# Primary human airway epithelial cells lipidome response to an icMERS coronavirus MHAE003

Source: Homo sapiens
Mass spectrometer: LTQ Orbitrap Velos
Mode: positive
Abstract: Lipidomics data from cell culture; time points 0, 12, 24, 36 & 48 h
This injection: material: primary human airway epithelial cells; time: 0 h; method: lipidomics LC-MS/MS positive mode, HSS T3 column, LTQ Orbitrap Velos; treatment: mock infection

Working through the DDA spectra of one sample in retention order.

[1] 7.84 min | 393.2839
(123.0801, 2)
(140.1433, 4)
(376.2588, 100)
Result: Ion formula probably C21H37N4O3+.
Peak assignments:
- 376.2588 C21H34N3O3+ (NH3 lost)

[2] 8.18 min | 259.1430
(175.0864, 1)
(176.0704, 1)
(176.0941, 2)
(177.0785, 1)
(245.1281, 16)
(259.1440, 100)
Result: Ion formula C15H19N2O2+; adduct and structure open.
Peak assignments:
- 176.0704 C10H10NO2+ (C5H9N lost)
- 176.0941 C10H12N2O+•
- 245.1281 C14H17N2O2+ (CH2 lost)
- 259.1440 precursor

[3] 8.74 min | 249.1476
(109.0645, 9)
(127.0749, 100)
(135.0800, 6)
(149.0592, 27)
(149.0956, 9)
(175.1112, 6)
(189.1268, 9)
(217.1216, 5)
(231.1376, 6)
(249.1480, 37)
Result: Ion formula C15H21O3+; adduct and structure open.
Peak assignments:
- 109.0645 C7H9O+
- 127.0749 C7H11O2+
- 135.0800 C9H11O+
- 149.0592 C9H9O2+
- 149.0956 C10H13O+
- 175.1112 C12H15O+ (C3H6O2 lost)
- 189.1268 C13H17O+ (C2H4O2 lost)
- 217.1216 C14H17O2+ (CH4O lost)
- 231.1376 C15H19O2+ (H2O lost)
- 249.1480 precursor

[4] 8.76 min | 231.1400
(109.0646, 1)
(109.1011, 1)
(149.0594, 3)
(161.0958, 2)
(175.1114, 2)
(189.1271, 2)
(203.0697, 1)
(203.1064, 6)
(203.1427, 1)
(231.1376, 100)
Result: Ion formula C15H19O2+; adduct and structure open.
Peak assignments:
- 109.0646 C7H9O+
- 109.1011 C8H13+
- 149.0594 C9H9O2+ (C6H10 lost)
- 161.0958 C11H13O+ (C4H6O lost)
- 175.1114 C12H15O+ (C3H4O lost)
- 189.1271 C13H17O+ (C2H2O lost)
- 203.1064 C13H15O2+ (C2H4 lost)
- 203.1427 C14H19O+ (CO lost)
- 231.1376 precursor

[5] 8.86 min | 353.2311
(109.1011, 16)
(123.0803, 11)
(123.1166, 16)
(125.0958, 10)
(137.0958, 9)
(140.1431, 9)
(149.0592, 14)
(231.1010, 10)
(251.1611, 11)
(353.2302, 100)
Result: Ion formula C20H33O5+; adduct and structure open.
Peak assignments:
- 109.1011 C8H13+
- 123.0803 C8H11O+
- 123.1166 C9H15+
- 125.0958 C8H13O+
- 137.0958 C9H13O+
- 149.0592 C9H9O2+
- 353.2302 precursor

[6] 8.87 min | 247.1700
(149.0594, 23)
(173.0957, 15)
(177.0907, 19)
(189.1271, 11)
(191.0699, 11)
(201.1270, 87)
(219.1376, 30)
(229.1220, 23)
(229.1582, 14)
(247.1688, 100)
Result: Ion formula C16H23O2+; adduct and structure open.
Peak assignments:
- 149.0594 C9H9O2+ (C7H14 lost)
- 173.0957 C12H13O+ (C4H10O lost)
- 177.0907 C11H13O2+ (C5H10 lost)
- 189.1271 C13H17O+ (C3H6O lost)
- 201.1270 C14H17O+ (C2H6O lost)
- 219.1376 C14H19O2+ (C2H4 lost)
- 229.1582 C16H21O+ (H2O lost)
- 247.1688 precursor

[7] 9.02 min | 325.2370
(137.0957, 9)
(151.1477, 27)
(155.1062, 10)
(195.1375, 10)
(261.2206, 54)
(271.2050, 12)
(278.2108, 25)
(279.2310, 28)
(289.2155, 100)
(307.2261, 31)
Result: Ion formula C19H33O4+; adduct and structure open.
Peak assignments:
- 137.0957 C9H13O+
- 151.1477 C11H19+
- 155.1062 C9H15O2+
- 195.1375 C12H19O2+
- 261.2206 C18H29O+ (CH2O2 + H2O lost)
- 271.2050 C19H27O+ (3 H2O lost)
- 279.2310 C18H31O2+ (CH2O2 lost)
- 289.2155 C19H29O2+ (2 H2O lost)
- 307.2261 C19H31O3+ (H2O lost)

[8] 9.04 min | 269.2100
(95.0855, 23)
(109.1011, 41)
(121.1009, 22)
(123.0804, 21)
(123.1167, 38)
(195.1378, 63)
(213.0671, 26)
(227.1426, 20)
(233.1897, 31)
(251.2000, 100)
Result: Formula only (level 4): ion C16H29O3+; adduct uncertain.
Peak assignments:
- 95.0855 C7H11+
- 109.1011 C8H13+
- 121.1009 C9H13+
- 123.0804 C8H11O+
- 123.1167 C9H15+
- 195.1378 C12H19O2+ (C4H10O lost)
- 233.1897 C16H25O+ (2 H2O lost)
- 251.2000 C16H27O2+ (H2O lost)

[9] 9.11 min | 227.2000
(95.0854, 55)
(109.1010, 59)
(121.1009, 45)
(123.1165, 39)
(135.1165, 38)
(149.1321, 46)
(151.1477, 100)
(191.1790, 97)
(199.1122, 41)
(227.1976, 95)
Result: C14H27O2+; most likely C14H26O2 as [M+H]+. No structure assigned.
Peak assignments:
- 95.0854 C7H11+
- 109.1010 C8H13+
- 121.1009 C9H13+
- 123.1165 C9H15+
- 149.1321 C11H17+ (C3H10O2 lost)
- 151.1477 C11H19+ (C3H8O2 lost)
- 191.1790 C14H23+ (2 H2O lost)
- 227.1976 precursor

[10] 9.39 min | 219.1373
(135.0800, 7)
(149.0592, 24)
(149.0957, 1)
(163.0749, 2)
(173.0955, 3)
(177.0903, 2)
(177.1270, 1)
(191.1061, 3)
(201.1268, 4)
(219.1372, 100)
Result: Ion formula C14H19O2+; adduct and structure open.
Peak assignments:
- 135.0800 C9H11O+ (C5H8O lost)
- 149.0592 C9H9O2+ (C5H10 lost)
- 149.0957 C10H13O+ (C4H6O lost)
- 163.0749 C10H11O2+ (C4H8 lost)
- 173.0955 C12H13O+ (C2H6O lost)
- 177.0903 C11H13O2+ (C3H6 lost)
- 177.1270 C12H17O+ (C2H2O lost)
- 191.1061 C12H15O2+ (C2H4 lost)
- 201.1268 C14H17O+ (H2O lost)
- 219.1372 precursor

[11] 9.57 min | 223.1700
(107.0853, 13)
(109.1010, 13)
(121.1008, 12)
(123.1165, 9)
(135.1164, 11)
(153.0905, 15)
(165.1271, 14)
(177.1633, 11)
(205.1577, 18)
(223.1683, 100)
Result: C14H23O2+; most likely C14H22O2 as [M+H]+. No structure assigned.
Peak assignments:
- 107.0853 C8H11+
- 109.1010 C8H13+
- 121.1008 C9H13+
- 123.1165 C9H15+
- 135.1164 C10H15+ (C4H8O2 lost)
- 153.0905 C9H13O2+ (C5H10 lost)
- 165.1271 C11H17O+ (C3H6O lost)
- 177.1633 C13H21+ (CH2O2 lost)
- 205.1577 C14H21O+ (H2O lost)
- 223.1683 precursor

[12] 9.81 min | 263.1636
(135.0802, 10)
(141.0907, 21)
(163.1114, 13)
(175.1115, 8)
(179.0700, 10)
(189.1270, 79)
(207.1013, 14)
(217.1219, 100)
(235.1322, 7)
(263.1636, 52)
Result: C16H23O3+; most likely C16H22O3 as [M+H]+. No structure assigned.
Peak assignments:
- 135.0802 C9H11O+
- 141.0907 C8H13O2+
- 163.1114 C11H15O+
- 175.1115 C12H15O+ (C4H8O2 lost)
- 179.0700 C10H11O3+ (C6H12 lost)
- 189.1270 C13H17O+ (C3H6O2 lost)
- 207.1013 C12H15O3+ (C4H8 lost)
- 217.1219 C14H17O2+ (C2H6O lost)
- 235.1322 C14H19O3+ (C2H4 lost)
- 263.1636 precursor

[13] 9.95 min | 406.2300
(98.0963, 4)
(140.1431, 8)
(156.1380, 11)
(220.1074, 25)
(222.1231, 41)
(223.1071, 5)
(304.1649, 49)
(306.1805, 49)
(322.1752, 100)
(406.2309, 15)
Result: C21H32N3O5+; most likely C21H31N3O5 as [M+H]+. No structure assigned.
Peak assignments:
- 98.0963 C6H12N+
- 140.1431 C9H18N+
- 156.1380 C9H18NO+
- 220.1074 C11H14N3O2+
- 222.1231 C11H16N3O2+
- 223.1071 C11H15N2O3+
- 304.1649 C16H22N3O3+
- 306.1805 C16H24N3O3+
- 322.1752 C16H24N3O4+ (C5H8O lost)
- 406.2309 precursor

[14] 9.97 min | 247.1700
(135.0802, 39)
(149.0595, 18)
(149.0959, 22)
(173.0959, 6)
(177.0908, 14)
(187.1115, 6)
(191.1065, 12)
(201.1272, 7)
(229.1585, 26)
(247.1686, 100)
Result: Ion formula C16H23O2+; adduct and structure open.
Peak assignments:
- 135.0802 C9H11O+
- 149.0595 C9H9O2+ (C7H14 lost)
- 149.0959 C10H13O+ (C6H10O lost)
- 173.0959 C12H13O+ (C4H10O lost)
- 177.0908 C11H13O2+ (C5H10 lost)
- 187.1115 C13H15O+ (C3H8O lost)
- 191.1065 C12H15O2+ (C4H8 lost)
- 201.1272 C14H17O+ (C2H6O lost)
- 229.1585 C16H21O+ (H2O lost)
- 247.1686 precursor

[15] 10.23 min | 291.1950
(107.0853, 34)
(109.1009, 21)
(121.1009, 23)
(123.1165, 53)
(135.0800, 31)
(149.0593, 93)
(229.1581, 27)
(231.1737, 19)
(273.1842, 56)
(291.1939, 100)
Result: Ion formula C18H27O3+; adduct and structure open.
Peak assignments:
- 107.0853 C8H11+
- 109.1009 C8H13+
- 121.1009 C9H13+
- 123.1165 C9H15+
- 135.0800 C9H11O+
- 149.0593 C9H9O2+
- 229.1581 C16H21O+ (C2H6O2 lost)
- 231.1737 C16H23O+ (C2H4O2 lost)
- 273.1842 C18H25O2+ (H2O lost)
- 291.1939 precursor

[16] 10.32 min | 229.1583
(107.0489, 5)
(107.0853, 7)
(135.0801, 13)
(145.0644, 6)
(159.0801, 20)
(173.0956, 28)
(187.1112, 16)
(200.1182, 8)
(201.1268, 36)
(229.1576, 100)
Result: Ion formula C16H21O+; adduct and structure open.
Peak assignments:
- 107.0489 C7H7O+
- 107.0853 C8H11+
- 135.0801 C9H11O+ (C7H10 lost)
- 145.0644 C10H9O+ (C6H12 lost)
- 159.0801 C11H11O+ (C5H10 lost)
- 173.0956 C12H13O+ (C4H8 lost)
- 187.1112 C13H15O+ (C3H6 lost)
- 200.1182 C14H16O+•
- 201.1268 C14H17O+ (C2H4 lost)
- 229.1576 precursor

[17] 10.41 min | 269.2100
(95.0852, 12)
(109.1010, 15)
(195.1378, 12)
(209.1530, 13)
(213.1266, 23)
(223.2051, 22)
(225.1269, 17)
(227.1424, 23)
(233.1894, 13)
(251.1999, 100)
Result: Ion formula C16H29O3+; adduct and structure open.
Peak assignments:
- 95.0852 C7H11+
- 109.1010 C8H13+
- 195.1378 C12H19O2+ (C4H10O lost)
- 209.1530 C13H21O2+ (C3H8O lost)
- 223.2051 C15H27O+ (CH2O2 lost)
- 233.1894 C16H25O+ (2 H2O lost)
- 251.1999 C16H27O2+ (H2O lost)

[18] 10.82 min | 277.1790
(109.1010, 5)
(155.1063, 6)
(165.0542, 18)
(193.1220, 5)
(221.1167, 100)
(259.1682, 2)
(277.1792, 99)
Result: Ion formula C17H25O3+; adduct and structure open.
Peak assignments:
- 109.1010 C8H13+
- 155.1063 C9H15O2+
- 165.0542 C9H9O3+
- 193.1220 C12H17O2+ (C5H8O lost)
- 221.1167 C13H17O3+ (C4H8 lost)
- 277.1792 precursor

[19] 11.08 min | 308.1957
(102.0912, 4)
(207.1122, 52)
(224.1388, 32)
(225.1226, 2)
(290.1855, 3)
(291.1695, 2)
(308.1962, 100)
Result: C16H26N3O3+; most likely C16H25N3O3 as [M+H]+. No structure assigned.
Peak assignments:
- 102.0912 C5H12NO+
- 207.1122 C11H15N2O2+
- 224.1388 C11H18N3O2+ (C5H8O lost)
- 290.1855 C16H24N3O2+ (H2O lost)
- 291.1695 C16H23N2O3+ (NH3 lost)
- 308.1962 precursor

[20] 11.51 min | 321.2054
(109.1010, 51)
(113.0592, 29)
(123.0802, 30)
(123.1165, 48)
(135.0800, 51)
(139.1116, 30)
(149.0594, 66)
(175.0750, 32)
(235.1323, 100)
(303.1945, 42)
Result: Ion formula probably C19H29O4+.
Peak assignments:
- 109.1010 C8H13+
- 113.0592 C6H9O2+
- 123.0802 C8H11O+
- 123.1165 C9H15+
- 135.0800 C9H11O+
- 139.1116 C9H15O+
- 149.0594 C9H9O2+
- 175.0750 C11H11O2+
- 235.1323 C14H19O3+ (C5H10O lost)
- 303.1945 C19H27O3+ (H2O lost)

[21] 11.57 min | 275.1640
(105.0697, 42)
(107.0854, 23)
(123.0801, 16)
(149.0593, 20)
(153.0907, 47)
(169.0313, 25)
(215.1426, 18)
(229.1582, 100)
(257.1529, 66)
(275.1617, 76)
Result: Ion formula C17H23O3+; adduct and structure open.
Peak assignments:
- 105.0697 C8H9+
- 107.0854 C8H11+
- 123.0801 C8H11O+
- 149.0593 C9H9O2+
- 153.0907 C9H13O2+
- 215.1426 C15H19O+ (C2H4O2 lost)
- 229.1582 C16H21O+ (CH2O2 lost)
- 257.1529 C17H21O2+ (H2O lost)
- 275.1617 precursor

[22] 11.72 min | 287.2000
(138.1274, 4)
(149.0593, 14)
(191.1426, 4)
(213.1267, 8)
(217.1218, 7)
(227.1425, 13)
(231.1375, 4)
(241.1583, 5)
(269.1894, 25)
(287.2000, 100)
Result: Ion formula C19H27O2+; adduct and structure open.
Peak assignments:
- 149.0593 C9H9O2+
- 191.1426 C13H19O+ (C6H8O lost)
- 213.1267 C15H17O+ (C4H10O lost)
- 217.1218 C14H17O2+ (C5H10 lost)
- 227.1425 C16H19O+ (C3H8O lost)
- 231.1375 C15H19O2+ (C4H8 lost)
- 241.1583 C17H21O+ (C2H6O lost)
- 269.1894 C19H25O+ (H2O lost)
- 287.2000 precursor

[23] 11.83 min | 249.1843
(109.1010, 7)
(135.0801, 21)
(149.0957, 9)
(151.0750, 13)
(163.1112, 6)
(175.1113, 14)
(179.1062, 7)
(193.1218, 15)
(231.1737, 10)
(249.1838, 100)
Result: C16H25O2+; most likely C16H24O2 as [M+H]+. No structure assigned.
Peak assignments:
- 109.1010 C8H13+
- 135.0801 C9H11O+
- 149.0957 C10H13O+
- 151.0750 C9H11O2+ (C7H14 lost)
- 163.1112 C11H15O+ (C5H10O lost)
- 175.1113 C12H15O+ (C4H10O lost)
- 179.1062 C11H15O2+ (C5H10 lost)
- 193.1218 C12H17O2+ (C4H8 lost)
- 231.1737 C16H23O+ (H2O lost)
- 249.1838 precursor

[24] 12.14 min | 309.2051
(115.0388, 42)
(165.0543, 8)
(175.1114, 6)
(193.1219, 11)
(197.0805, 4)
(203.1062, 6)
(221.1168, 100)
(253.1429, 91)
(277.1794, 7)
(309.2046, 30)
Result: Ion formula C18H29O4+; adduct and structure open.
Peak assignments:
- 115.0388 C5H7O3+
- 165.0543 C9H9O3+
- 175.1114 C12H15O+
- 193.1219 C12H17O2+
- 197.0805 C10H13O4+
- 221.1168 C13H17O3+ (C5H12O lost)
- 253.1429 C14H21O4+ (C4H8 lost)
- 277.1794 C17H25O3+ (CH4O lost)
- 309.2046 precursor

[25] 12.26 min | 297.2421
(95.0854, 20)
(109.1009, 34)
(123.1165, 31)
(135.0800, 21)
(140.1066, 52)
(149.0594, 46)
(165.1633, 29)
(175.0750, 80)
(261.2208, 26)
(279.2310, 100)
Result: Ion formula C18H33O3+; adduct and structure open.
Peak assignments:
- 95.0854 C7H11+
- 109.1009 C8H13+
- 123.1165 C9H15+
- 135.0800 C9H11O+
- 165.1633 C12H21+
- 261.2208 C18H29O+ (2 H2O lost)
- 279.2310 C18H31O2+ (H2O lost)

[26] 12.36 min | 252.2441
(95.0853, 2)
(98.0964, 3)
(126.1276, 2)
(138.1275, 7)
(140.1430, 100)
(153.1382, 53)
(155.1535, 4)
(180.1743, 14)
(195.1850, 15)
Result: C15H30N3+; most likely C15H29N3 as [M+H]+. No structure assigned.
Peak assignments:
- 138.1275 C9H16N+
- 140.1430 C9H18N+
- 153.1382 C9H17N2+ (C6H13N lost)
- 180.1743 C12H22N+ (C3H8N2 lost)
- 195.1850 C12H23N2+ (C3H7N lost)

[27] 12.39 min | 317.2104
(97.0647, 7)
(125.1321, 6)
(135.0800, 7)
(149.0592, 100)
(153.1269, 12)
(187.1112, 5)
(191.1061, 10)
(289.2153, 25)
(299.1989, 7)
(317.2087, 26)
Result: Ion formula C20H29O3+; adduct and structure open.
Peak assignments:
- 97.0647 C6H9O+
- 125.1321 C9H17+
- 135.0800 C9H11O+
- 149.0592 C9H9O2+
- 153.1269 C10H17O+
- 187.1112 C13H15O+
- 191.1061 C12H15O2+
- 289.2153 C19H29O2+ (CO lost)
- 299.1989 C20H27O2+ (H2O lost)
- 317.2087 precursor

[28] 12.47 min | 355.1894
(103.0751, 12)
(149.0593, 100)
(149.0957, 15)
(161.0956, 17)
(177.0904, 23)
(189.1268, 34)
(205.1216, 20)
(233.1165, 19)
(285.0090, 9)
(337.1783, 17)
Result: Ion formula C22H27O4+; adduct and structure open.
Peak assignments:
- 103.0751 C5H11O2+
- 149.0593 C9H9O2+
- 149.0957 C10H13O+
- 161.0956 C11H13O+
- 177.0904 C11H13O2+
- 189.1268 C13H17O+
- 205.1216 C13H17O2+
- 233.1165 C14H17O3+
- 337.1783 C22H25O3+ (H2O lost)

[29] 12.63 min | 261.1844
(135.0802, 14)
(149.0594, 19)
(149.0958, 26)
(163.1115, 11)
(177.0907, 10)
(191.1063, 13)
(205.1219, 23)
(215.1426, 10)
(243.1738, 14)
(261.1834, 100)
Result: C17H25O2+; most likely C17H24O2 as [M+H]+. No structure assigned.
Peak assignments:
- 135.0802 C9H11O+
- 149.0594 C9H9O2+
- 149.0958 C10H13O+
- 163.1115 C11H15O+ (C6H10O lost)
- 177.0907 C11H13O2+ (C6H12 lost)
- 191.1063 C12H15O2+ (C5H10 lost)
- 205.1219 C13H17O2+ (C4H8 lost)
- 215.1426 C15H19O+ (C2H6O lost)
- 243.1738 C17H23O+ (H2O lost)
- 261.1834 precursor

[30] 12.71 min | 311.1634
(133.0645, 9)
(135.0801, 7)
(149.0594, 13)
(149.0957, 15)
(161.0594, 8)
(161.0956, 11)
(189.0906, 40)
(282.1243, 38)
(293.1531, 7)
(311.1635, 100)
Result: Ion formula C20H23O3+; adduct and structure open.
Peak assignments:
- 133.0645 C9H9O+
- 135.0801 C9H11O+
- 149.0594 C9H9O2+
- 149.0957 C10H13O+
- 161.0594 C10H9O2+
- 161.0956 C11H13O+
- 189.0906 C12H13O2+
- 282.1243 C18H18O3+•
- 293.1531 C20H21O2+ (H2O lost)
- 311.1635 precursor
